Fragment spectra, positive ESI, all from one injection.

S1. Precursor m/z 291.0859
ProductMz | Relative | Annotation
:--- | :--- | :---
95.0492 | 54 | C6H7O+
123.0442 | 555 | C7H7O2+
130.0502 | 214 | 
132.0294 | 87 | 
139.0393 | 1000 | C7H7O3+
140.0427 | 78 | 
147.0443 | 208 | C9H7O2+
165.0547 | 146 | C9H9O3+
167.0817 | 244 | 
176.0557 | 123 | 
188.0711 | 60 | 
207.0656 | 107 | C11H11O4+ (C4H4O2 lost)
231.0651 | 85 | 
273.0757 | 52 | 
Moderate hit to epicatechin, Oc1cc(O)c2c(c1)OC(c1ccc(O)c(O)c1)C(O)C2; C15H14O6 as [M+H]+. The formula is firmer than the structure. Alternative with the same formula: 3`,4,4`,5,7-Pentahydroxyflavan (Oc1cc(O)c2c(c1)OC(c1ccc(O)c(O)c1)CC2O). (Phenylpropanoids and polyketides / Flavonoids). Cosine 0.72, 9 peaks. tR 1.8 min.

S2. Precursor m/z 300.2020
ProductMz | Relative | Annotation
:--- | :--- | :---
89.0597 | 1000 | C4H9O2+
90.0631 | 45 | 
116.0708 | 50 | 
133.0862 | 474 | C6H13O3+
177.1123 | 137 | 
283.1751 | 362 | C12H27O7+ (NH3 lost)
284.1786 | 61 | 
Best structure, with high confidence: Hexaethylene glycol, OCCOCCOCCOCCOCCOCCO (C12H26O7, [M+NH4]+). Likely class: Organooxygen compounds. Confidence 0.94. tR 1.8 min.
Structure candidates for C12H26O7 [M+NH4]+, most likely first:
  Hexaethylene glycol, OCCOCCOCCOCCOCCOCCO: 0.94
  something else: 0.06

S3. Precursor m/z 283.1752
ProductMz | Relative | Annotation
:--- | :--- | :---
89.0598 | 1000 | C4H9O2+
90.0630 | 44 | 
99.0441 | 63 | 
133.0862 | 380 | C6H13O3+
177.1124 | 67 | C8H17O4+
283.1753 | 52 | C12H27O7+ precursor
Hexaethylene glycol, C12H26O7, [M+H]+, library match (level 2). SMILES OCCOCCOCCOCCOCCOCCO A positional isomer or stereoisomer could give the same spectrum. Compound class: Organooxygen compounds. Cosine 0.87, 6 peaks. Co-elutes with S2, which gives this ion as a fragment: possibly formed in the source. tR 1.8 min.

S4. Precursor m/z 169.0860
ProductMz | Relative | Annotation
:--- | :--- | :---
79.0543 | 53 | C6H7+ (C3H6O3 lost)
81.0700 | 146 | C6H9+ (C3H4O3 lost)
95.0855 | 113 | C7H11+ (C2H2O3 lost)
105.0699 | 51 | C8H9+ (CH2O2 + H2O lost)
107.0856 | 65 | C8H11+ (CH2O3 lost)
109.0286 | 94 | C6H5O2+ (C3H8O lost)
109.0649 | 1000 | C7H9O+ (C2H4O2 lost)
110.0681 | 97 | 
111.0442 | 542 | C6H7O2+ (C3H6O lost)
123.0806 | 449 | C8H11O+ (CH2O2 lost)
141.0549 | 109 | C7H9O3+ (C2H4 lost)
151.0755 | 302 | C9H11O2+ (H2O lost)
169.0859 | 67 | C9H13O3+ precursor
Ion formula C9H13O3+; adduct and structure open. Confidence 1.00. tR 1.9 min.

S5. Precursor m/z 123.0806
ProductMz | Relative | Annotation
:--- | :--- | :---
56.9652 | 62 | 
67.0546 | 129 | C5H7+ (C3H4O lost)
70.0129 | 96 | 
79.0180 | 450 | C5H3O+ (C3H8 lost)
79.0544 | 125 | C6H7+ (C2H4O lost)
80.0497 | 62 | 
81.0700 | 116 | C6H9+ (C2H2O lost)
88.0231 | 170 | 
95.0492 | 114 | C6H7O+ (C2H4 lost)
95.0855 | 177 | C7H11+ (CO lost)
96.0444 | 171 | 
100.0243 | 126 | 
105.0700 | 76 | C8H9+ (H2O lost)
123.0806 | 1000 | C8H11O+ precursor
C8H11O+; most likely C8H10O as [M+H]+. No structure assigned. Confidence 0.93. tR 1.9 min.

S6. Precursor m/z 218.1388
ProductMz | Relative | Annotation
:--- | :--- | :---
99.0441 | 270 | C5H7O2+
123.0806 | 84 | C8H11O+ (C2H9NO3 lost)
127.0756 | 57 | C7H11O2+ (C3H9NO2 lost)
137.0964 | 74 | C9H13O+ (CH7NO3 lost)
141.0913 | 52 | C8H13O2+ (C2H7NO2 lost)
144.0810 | 68 | 
155.1068 | 123 | C9H15O2+ (CH5NO2 lost)
165.0912 | 284 | C10H13O2+ (2 H2O + NH3 lost)
183.1019 | 1000 | C10H15O3+ (H2O + NH3 lost)
184.1053 | 104 | 
C10H20NO4+; most likely C10H16O4 as [M+NH4]+. No structure assigned. Confidence 0.99. tR 1.9 min.
Structure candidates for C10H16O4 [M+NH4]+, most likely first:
  6,9-dioxo-decanoic acid, CC(=O)CCC(=O)CCCCC(=O)O: 0.18
  something else: 0.82

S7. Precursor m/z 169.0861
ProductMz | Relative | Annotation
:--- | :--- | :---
65.0390 | 149 | C5H5+
81.0701 | 345 | C6H9+ (C3H4O3 lost)
95.0855 | 216 | C7H11+ (C2H2O3 lost)
99.0805 | 317 | C6H11O+ (C3H2O2 lost)
109.0285 | 167 | C6H5O2+ (C3H8O lost)
109.0649 | 915 | C7H9O+ (C2H4O2 lost)
109.1013 | 146 | 
111.0442 | 1000 | C6H7O2+ (C3H6O lost)
123.0806 | 518 | C8H11O+ (CH2O2 lost)
125.0599 | 304 | C7H9O2+ (C2H4O lost)
141.0549 | 406 | C7H9O3+ (C2H4 lost)
141.0914 | 347 | C8H13O2+ (CO lost)
151.0755 | 260 | C9H11O2+ (H2O lost)
169.0862 | 259 | C9H13O3+ precursor
Ion formula C9H13O3+; adduct and structure open. Confidence 1.00. tR 2.0 min.

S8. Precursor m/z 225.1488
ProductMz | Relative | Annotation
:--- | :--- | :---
85.0649 | 759 | C5H9O+
93.0699 | 448 | C7H9+
95.0493 | 440 | C6H7O+
99.0441 | 792 | C5H7O2+
107.0856 | 545 | C8H11+
109.0650 | 548 | C7H9O+
109.1013 | 752 | C8H13+
111.0806 | 1000 | C7H11O+
123.0807 | 576 | C8H11O+
125.0599 | 417 | C7H9O2+
139.0758 | 499 | C8H11O2+ (C5H10O lost)
149.0962 | 746 | C10H13O+ (C3H8O2 lost)
180.0659 | 369 | 
207.1380 | 936 | C13H19O2+ (H2O lost)
Ion formula C13H21O3+; adduct and structure open. Confidence 1.00. tR 2.1 min.

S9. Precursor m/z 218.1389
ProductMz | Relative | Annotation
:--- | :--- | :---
93.0699 | 49 | C7H9+
97.0648 | 62 | C6H9O+
99.0441 | 263 | C5H7O2+
123.0806 | 95 | C8H11O+ (C2H9NO3 lost)
125.0599 | 72 | C7H9O2+ (C3H11NO2 lost)
127.0756 | 52 | C7H11O2+ (C3H9NO2 lost)
137.0964 | 77 | C9H13O+ (CH7NO3 lost)
139.0756 | 130 | C8H11O2+ (C2H9NO2 lost)
153.0910 | 60 | C9H13O2+ (CH7NO2 lost)
155.1068 | 128 | C9H15O2+ (CH5NO2 lost)
165.0912 | 288 | C10H13O2+ (2 H2O + NH3 lost)
167.0704 | 134 | 
183.1019 | 1000 | C10H15O3+ (H2O + NH3 lost)
184.1052 | 88 | 
C10H20NO4+; most likely C10H16O4 as [M+NH4]+. No structure assigned. Confidence 0.97. tR 2.1 min.
Structure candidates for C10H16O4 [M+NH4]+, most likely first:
  6,9-dioxo-decanoic acid, CC(=O)CCC(=O)CCCCC(=O)O: 0.17
  something else: 0.83

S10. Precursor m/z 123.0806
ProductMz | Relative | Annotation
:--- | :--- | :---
56.9653 | 110 | 
67.0546 | 147 | C5H7+ (C3H4O lost)
70.0129 | 178 | 
79.0180 | 516 | C5H3O+ (C3H8 lost)
79.0544 | 150 | C6H7+ (C2H4O lost)
81.0700 | 157 | C6H9+ (C2H2O lost)
88.0232 | 230 | 
93.0699 | 74 | C7H9+ (CH2O lost)
95.0491 | 219 | C6H7O+ (C2H4 lost)
95.0855 | 318 | C7H11+ (CO lost)
96.0445 | 122 | 
100.0243 | 112 | 
105.0699 | 71 | C8H9+ (H2O lost)
123.0806 | 1000 | C8H11O+ precursor
C8H11O+; most likely C8H10O as [M+H]+. No structure assigned. Confidence 0.93. tR 2.1 min.

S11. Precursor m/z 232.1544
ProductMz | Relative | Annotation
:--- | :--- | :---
111.0805 | 515 | C7H11O+
118.0500 | 381 | 
133.1014 | 213 | C10H13+ (CH9NO4 lost)
137.0964 | 177 | C9H13O+ (C2H9NO3 lost)
139.0757 | 1000 | C8H11O2+ (C3H11NO2 lost)
153.0911 | 270 | C9H13O2+ (C2H9NO2 lost)
157.0859 | 250 | C8H13O3+ (C3H9NO lost)
158.0965 | 388 | 
159.0998 | 173 | 
172.1333 | 385 | C9H18NO2+ (C2H4O2 lost)
179.1068 | 448 | C11H15O2+ (2 H2O + NH3 lost)
197.1176 | 232 | C11H17O3+ (H2O + NH3 lost)
199.0966 | 183 | 
232.1543 | 220 | C11H22NO4+ precursor
Ion formula C11H22NO4+; adduct and structure open. Confidence 1.00. tR 2.2 min.

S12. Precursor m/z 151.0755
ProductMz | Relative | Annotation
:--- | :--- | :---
67.0546 | 50 | C5H7+ (C4H4O2 lost)
79.0544 | 49 | C6H7+ (C3H4O2 lost)
81.0700 | 42 | C6H9+ (C3H2O2 lost)
95.0491 | 105 | C6H7O+ (C3H4O lost)
95.0855 | 135 | C7H11+ (C2O2 lost)
100.0244 | 55 | 
105.0700 | 144 | C8H9+ (CH2O2 lost)
123.0806 | 1000 | C8H11O+ (CO lost)
124.0840 | 83 | 
128.0195 | 119 | 
151.0755 | 94 | C9H11O2+ precursor
Ion formula C9H11O2+; adduct and structure open. Confidence 1.00. tR 2.2 min.

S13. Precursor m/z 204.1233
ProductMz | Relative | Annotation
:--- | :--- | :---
79.0544 | 66 | C6H7+
81.0700 | 140 | C6H9+
95.0855 | 186 | C7H11+
105.0699 | 86 | C8H9+ (CH9NO4 lost)
123.0806 | 1000 | C8H11O+ (CH7NO3 lost)
124.0840 | 81 | 
141.0913 | 217 | C8H13O2+ (CH5NO2 lost)
143.1069 | 59 | C8H15O2+ (CH3NO2 lost)
151.0755 | 861 | C9H11O2+ (2 H2O + NH3 lost)
152.0788 | 77 | 
169.0860 | 618 | C9H13O3+ (H2O + NH3 lost)
170.0893 | 64 | 
187.0968 | 615 | C9H15O4+ (NH3 lost)
188.1001 | 75 | 
Ion formula C9H18NO4+; adduct and structure open. Confidence 1.00. tR 2.2 min.

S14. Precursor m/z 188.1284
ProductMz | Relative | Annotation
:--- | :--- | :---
81.0700 | 163 | C6H9+
95.0855 | 325 | C7H11+ (C2H7NO3 lost)
107.0856 | 118 | C8H11+ (CH7NO3 lost)
110.0602 | 114 | C6H8NO+ (C3H10O2 lost)
110.0965 | 462 | C7H12N+ (C2H6O3 lost)
123.0806 | 739 | C8H11O+ (CH7NO2 lost)
124.0840 | 165 | 
138.0917 | 1000 | C8H12NO+ (CH6O2 lost)
140.1072 | 133 | C8H14NO+ (CH4O2 lost)
151.0755 | 234 | 
153.0911 | 166 | C9H13O2+ (H2O + NH3 lost)
156.1020 | 409 | C8H14NO2+ (CH4O lost)
169.0861 | 122 | 
170.1176 | 510 | C9H16NO2+ (H2O lost)
C9H18NO3+; most likely C9H17NO3 as [M+H]+. No structure assigned. Confidence 0.76. tR 2.3 min.

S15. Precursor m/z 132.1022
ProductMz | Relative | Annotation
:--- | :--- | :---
69.0702 | 43 | C5H9+ (CH5NO2 lost)
72.9374 | 118 | 
86.0965 | 1000 | C5H12N+ (CH2O2 lost)
87.0998 | 69 | 
105.0700 | 45 | 
113.9639 | 107 | 
122.0194 | 60 | 
C6H14NO2+; most likely C6H13NO2 as [M+H]+. No structure assigned. Likely class: Carboxylic acids and derivatives. Confidence 0.99. tR 2.3 min.
Structure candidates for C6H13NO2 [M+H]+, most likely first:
  Leucine, CC(C)CC(N)C(=O)O: 0.23
  Isoleucine, CCC(C)C(N)C(=O)O: 0.12
  Norleucine, CCCCC(N)C(=O)O: 0.05
  something else: 0.60

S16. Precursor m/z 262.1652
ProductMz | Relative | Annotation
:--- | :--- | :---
70.0654 | 163 | 
81.0700 | 109 | C6H9+
101.0598 | 63 | C5H9O2+
116.0708 | 1000 | 
120.0810 | 778 | 
139.0758 | 51 | C8H11O2+
163.1116 | 47 | C11H15O+ (CH9NO4 lost)
167.1068 | 140 | C10H15O2+ (C2H9NO3 lost)
179.1068 | 56 | C11H15O2+ (CH9NO3 lost)
191.1070 | 93 | C12H15O2+ (H9NO3 lost)
197.1178 | 102 | C11H17O3+ (CH7NO2 lost)
209.1175 | 243 | C12H17O3+ (2 H2O + NH3 lost)
227.1277 | 169 | C12H19O4+ (H2O + NH3 lost)
245.1385 | 215 | C12H21O5+ (NH3 lost)
Ion formula C12H24NO5+; adduct and structure open. Confidence 1.00. tR 2.4 min.

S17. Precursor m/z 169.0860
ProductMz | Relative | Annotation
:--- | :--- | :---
67.0546 | 100 | C5H7+
79.0544 | 341 | C6H7+ (C3H6O3 lost)
81.0700 | 452 | C6H9+ (C3H4O3 lost)
93.0699 | 55 | C7H9+ (C2H4O3 lost)
95.0855 | 1000 | C7H11+ (C2H2O3 lost)
96.0889 | 83 | 
105.0700 | 213 | C8H9+ (CH2O2 + H2O lost)
109.0649 | 113 | C7H9O+ (C2H4O2 lost)
111.0806 | 59 | C7H11O+ (C2H2O2 lost)
123.0806 | 803 | C8H11O+ (CH2O2 lost)
124.0840 | 77 | 
141.0913 | 51 | C8H13O2+ (CO lost)
151.0755 | 152 | C9H11O2+ (H2O lost)
169.0861 | 61 | C9H13O3+ precursor
Ion formula C9H13O3+; adduct and structure open. Confidence 1.00. tR 2.4 min.

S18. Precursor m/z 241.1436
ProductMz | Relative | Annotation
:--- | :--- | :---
71.0494 | 210 | C4H7O+
95.0492 | 313 | C6H7O+
99.0441 | 1000 | C5H7O2+
101.0598 | 157 | C5H9O2+
107.0856 | 156 | C8H11+
109.0650 | 221 | C7H9O+
123.0806 | 285 | C8H11O+
125.0963 | 210 | C8H13O+
135.0807 | 157 | C9H11O+
149.0963 | 394 | C10H13O+ (C3H8O3 lost)
153.0912 | 172 | C9H13O2+ (C4H8O2 lost)
205.1225 | 159 | C13H17O2+ (2 H2O lost)
207.1382 | 377 | 
223.1330 | 221 | C13H19O3+ (H2O lost)
Ion formula C13H21O4+; adduct and structure open. Confidence 0.98. tR 2.4 min.

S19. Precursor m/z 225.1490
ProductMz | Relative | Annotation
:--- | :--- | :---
93.0699 | 283 | C7H9+
95.0492 | 354 | C6H7O+
99.0441 | 820 | C5H7O2+
107.0856 | 449 | C8H11+
109.0649 | 353 | C7H9O+
119.0858 | 499 | C9H11+
121.1014 | 729 | C9H13+
123.0806 | 1000 | C8H11O+
125.0963 | 361 | C8H13O+
139.0757 | 357 | C8H11O2+ (C5H10O lost)
143.1068 | 333 | C8H15O2+ (C5H6O lost)
149.0963 | 824 | C10H13O+ (C3H8O2 lost)
161.1325 | 430 | C12H17+ (CH2O2 + H2O lost)
207.1383 | 542 | C13H19O2+ (H2O lost)
Ion formula C13H21O3+; adduct and structure open. Confidence 1.00. tR 2.5 min.

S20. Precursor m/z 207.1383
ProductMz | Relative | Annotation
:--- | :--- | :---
71.0494 | 110 | C4H7O+
93.0699 | 75 | C7H9+
105.0700 | 75 | C8H9+
107.0856 | 167 | C8H11+
109.0649 | 72 | C7H9O+ (C6H10O lost)
119.0857 | 158 | C9H11+ (C4H8O2 lost)
121.1013 | 100 | C9H13+ (C4H6O2 lost)
123.0806 | 155 | C8H11O+ (C5H8O lost)
131.0858 | 88 | C10H11+ (C3H8O2 lost)
133.1014 | 112 | C10H13+ (C3H6O2 lost)
149.0963 | 1000 | C10H13O+ (C3H6O lost)
150.0995 | 124 | 
151.1119 | 85 | C10H15O+ (C3H4O lost)
207.1382 | 463 | C13H19O2+ precursor
Ion formula C13H19O2+; adduct and structure open. Confidence 1.00. tR 2.5 min.

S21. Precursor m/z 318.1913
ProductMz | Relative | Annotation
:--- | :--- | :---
86.0965 | 351 | 
95.0492 | 658 | C6H7O+
99.0441 | 840 | C5H7O2+
101.0598 | 289 | C5H9O2+
109.0650 | 439 | C7H9O+
111.0806 | 689 | C7H11O+
149.0598 | 886 | C9H9O2+
153.0911 | 489 | C9H13O2+
205.1226 | 357 | C13H17O2+
223.1329 | 409 | C13H19O3+ (C2H9NO3 lost)
247.1330 | 360 | C15H19O3+ (H9NO3 lost)
257.1748 | 350 | C14H25O4+ (CH3NO2 lost)
265.1435 | 1000 | C15H21O4+ (2 H2O + NH3 lost)
283.1541 | 950 | C15H23O5+ (H2O + NH3 lost)
Ion formula C15H28NO6+; adduct and structure open. Confidence 0.99. tR 2.5 min.

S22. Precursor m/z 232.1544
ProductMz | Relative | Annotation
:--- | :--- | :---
72.0810 | 556 | 
86.0965 | 699 | 
95.0855 | 231 | C7H11+
125.0964 | 252 | C8H13O+
151.1119 | 248 | C10H15O+ (CH7NO3 lost)
153.0911 | 1000 | C9H13O2+ (C2H9NO2 lost)
170.1176 | 375 | C9H16NO2+ (C2H6O2 lost)
179.1070 | 369 | C11H15O2+ (2 H2O + NH3 lost)
181.0862 | 465 | 
196.1335 | 540 | C11H18NO2+ (2 H2O lost)
197.1178 | 367 | C11H17O3+ (H2O + NH3 lost)
199.0971 | 408 | 
214.1439 | 875 | C11H20NO3+ (H2O lost)
215.1278 | 248 | C11H19O4+ (NH3 lost)
Ion formula C11H22NO4+; adduct and structure open. Confidence 1.00. tR 2.6 min.

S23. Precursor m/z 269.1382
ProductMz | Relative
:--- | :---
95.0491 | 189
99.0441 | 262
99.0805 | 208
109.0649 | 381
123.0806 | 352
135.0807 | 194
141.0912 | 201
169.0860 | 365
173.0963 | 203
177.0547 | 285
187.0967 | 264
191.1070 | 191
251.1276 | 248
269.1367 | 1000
No annotation. tR 2.6 min.

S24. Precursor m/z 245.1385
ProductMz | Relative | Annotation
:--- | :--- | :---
119.0857 | 111 | C9H11+
121.1013 | 1000 | C9H13+
122.1047 | 114 | 
123.0806 | 195 | C8H11O+
151.1119 | 121 | C10H15O+ (C2H6O4 lost)
163.1117 | 214 | C11H15O+ (CH6O4 lost)
169.0860 | 318 | C9H13O3+ (C3H8O2 lost)
181.1225 | 177 | C11H17O2+ (CH2O2 + H2O lost)
183.1019 | 177 | C10H15O3+ (C2H6O2 lost)
191.1069 | 286 | C12H15O2+ (3 H2O lost)
209.1173 | 112 | C12H17O3+ (2 H2O lost)
209.1538 | 122 | 
227.1278 | 153 | C12H19O4+ (H2O lost)
229.1070 | 166 | C11H17O5+ (CH4 lost)
C12H21O5+; most likely C12H20O5 as [M+H]+. No structure assigned. Confidence 0.95. tR 2.6 min.

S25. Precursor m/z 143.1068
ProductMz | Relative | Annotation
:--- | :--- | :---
55.0547 | 1000 | C4H7+ (C4H8O2 lost)
69.0338 | 118 | C4H5O+ (C4H10O lost)
69.0702 | 176 | C5H9+ (C3H6O2 lost)
71.0494 | 191 | C4H7O+ (C4H8O lost)
81.0700 | 159 | C6H9+ (C2H6O2 lost)
83.0856 | 531 | C6H11+ (C2H4O2 lost)
84.9598 | 379 | 
85.0649 | 162 | C5H9O+ (C3H6O lost)
97.1012 | 994 | C7H13+ (CH2O2 lost)
100.1120 | 211 | 
107.0856 | 229 | C8H11+ (2 H2O lost)
114.1153 | 132 | 
120.0237 | 217 | 
125.0963 | 360 | C8H13O+ (H2O lost)
C8H15O2+; most likely C8H14O2 as [M+H]+. No structure assigned. Confidence 0.91. tR 2.7 min.

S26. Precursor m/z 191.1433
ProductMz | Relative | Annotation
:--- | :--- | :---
93.0700 | 179 | C7H9+ (C6H10O lost)
105.0700 | 389 | C8H9+ (C5H10O lost)
107.0857 | 194 | C8H11+ (C5H8O lost)
119.0858 | 236 | C9H11+ (C4H8O lost)
128.0195 | 198 | 
131.0858 | 401 | C10H11+ (C3H8O lost)
133.0652 | 216 | C9H9O+ (C4H10 lost)
133.1015 | 1000 | C10H13+ (C3H6O lost)
135.0808 | 238 | C9H11O+ (C4H8 lost)
145.1015 | 231 | C11H13+ (C2H6O lost)
147.1172 | 293 | C11H15+ (C2H4O lost)
161.0598 | 126 | 
173.1328 | 266 | C13H17+ (H2O lost)
191.1432 | 225 | C13H19O+ precursor
Ion formula C13H19O+; adduct and structure open. Confidence 1.00. tR 2.7 min.

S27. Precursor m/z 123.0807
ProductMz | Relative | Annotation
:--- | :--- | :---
56.9653 | 208 | 
67.0546 | 163 | C5H7+ (C3H4O lost)
70.0129 | 278 | 
79.0180 | 1000 | C5H3O+ (C3H8 lost)
79.0544 | 58 | C6H7+ (C2H4O lost)
81.0700 | 139 | C6H9+ (C2H2O lost)
82.0652 | 70 | 
88.0232 | 375 | 
93.0699 | 62 | C7H9+ (CH2O lost)
95.0492 | 66 | C6H7O+ (C2H4 lost)
95.0855 | 236 | C7H11+ (CO lost)
96.0444 | 47 | 
100.0243 | 64 | 
123.0806 | 773 | C8H11O+ precursor
C8H11O+; most likely C8H10O as [M+H]+. No structure assigned. Confidence 0.97. tR 2.8 min.

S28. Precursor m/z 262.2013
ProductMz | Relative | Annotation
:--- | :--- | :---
71.0494 | 126 | C4H7O+
99.0441 | 106 | C5H7O2+
99.0804 | 116 | C6H11O+
109.1013 | 1000 | C8H13+
123.0806 | 225 | C8H11O+
127.0756 | 108 | C7H11O2+
127.1119 | 870 | C8H15O+
151.1118 | 371 | C10H15O+
169.1224 | 121 | C10H17O2+ (C3H11NO2 lost)
191.1433 | 237 | C13H19O+ (H9NO3 lost)
209.1538 | 703 | C13H21O2+ (2 H2O + NH3 lost)
210.1571 | 112 | 
227.1641 | 973 | C13H23O3+ (H2O + NH3 lost)
228.1675 | 158 | 
C13H28NO4+; most likely C13H24O4 as [M+NH4]+. No structure assigned. Confidence 0.99. tR 2.8 min.
Structure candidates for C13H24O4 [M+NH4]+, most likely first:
  CC(=O)CCC(O)C1(C)CCC(C(C)(C)O)O1: 0.11
  something else: 0.89

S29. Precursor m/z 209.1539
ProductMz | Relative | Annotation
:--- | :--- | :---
71.0494 | 336 | C4H7O+
93.0699 | 204 | C7H9+
95.0855 | 207 | C7H11+
99.0441 | 345 | C5H7O2+
99.0805 | 246 | C6H11O+
107.0856 | 244 | C8H11+
109.1013 | 415 | C8H13+
121.1013 | 231 | C9H13+ (C4H8O2 lost)
123.0806 | 833 | C8H11O+ (C5H10O lost)
133.1014 | 411 | C10H13+ (C3H8O2 lost)
149.1327 | 209 | C11H17+ (C2H4O2 lost)
151.1119 | 1000 | C10H15O+ (C3H6O lost)
191.1433 | 225 | C13H19O+ (H2O lost)
209.1539 | 404 | C13H21O2+ precursor
Ion formula C13H21O2+; adduct and structure open. Confidence 1.00. tR 2.8 min.

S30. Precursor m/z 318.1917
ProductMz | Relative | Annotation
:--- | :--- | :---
71.0495 | 217 | C4H7O+
86.0965 | 85 | 
97.0649 | 70 | C6H9O+
99.0441 | 1000 | C5H7O2+
101.0598 | 186 | C5H9O2+
119.0858 | 77 | C9H11+
121.0650 | 96 | C8H9O+
123.0807 | 72 | C8H11O+
125.0600 | 96 | C7H9O2+
133.0651 | 110 | C9H9O+
137.0965 | 97 | C9H13O+
165.0912 | 164 | C10H13O2+
183.1019 | 172 | C10H15O3+
283.1541 | 338 | C15H23O5+ (H2O + NH3 lost)
C15H28NO6+; most likely C15H24O6 as [M+NH4]+. No structure assigned. Confidence 0.94. tR 3.0 min.

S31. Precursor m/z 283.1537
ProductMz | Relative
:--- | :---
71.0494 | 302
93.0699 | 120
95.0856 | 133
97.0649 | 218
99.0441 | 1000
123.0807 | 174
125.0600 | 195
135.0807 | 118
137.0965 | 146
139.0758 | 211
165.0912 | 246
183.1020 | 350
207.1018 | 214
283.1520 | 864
Unassigned. tR 3.0 min.

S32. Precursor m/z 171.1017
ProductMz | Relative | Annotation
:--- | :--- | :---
55.0183 | 85 | C3H3O+
55.0547 | 991 | C4H7+
67.0546 | 186 | C5H7+
69.0338 | 107 | C4H5O+
69.0702 | 170 | C5H9+
79.0544 | 222 | C6H7+ (C3H8O3 lost)
81.0700 | 201 | C6H9+ (C3H6O3 lost)
83.0857 | 598 | C6H11+ (C3H4O3 lost)
93.0699 | 82 | C7H9+ (C2H6O3 lost)
97.1013 | 1000 | C7H13+ (C2H2O3 lost)
98.1046 | 78 | 
100.1121 | 115 | 
107.0856 | 247 | C8H11+ (CH2O2 + H2O lost)
125.0963 | 320 | C8H13O+ (CH2O2 lost)
Ion formula C9H15O3+; adduct and structure open. Likely class: Lactones. Confidence 1.00. tR 3.0 min.

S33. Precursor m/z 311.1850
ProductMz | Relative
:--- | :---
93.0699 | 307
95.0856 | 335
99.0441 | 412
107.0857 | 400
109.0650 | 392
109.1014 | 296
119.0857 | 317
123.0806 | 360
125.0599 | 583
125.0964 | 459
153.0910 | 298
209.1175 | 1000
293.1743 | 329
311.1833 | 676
Unknown. tR 3.0 min.
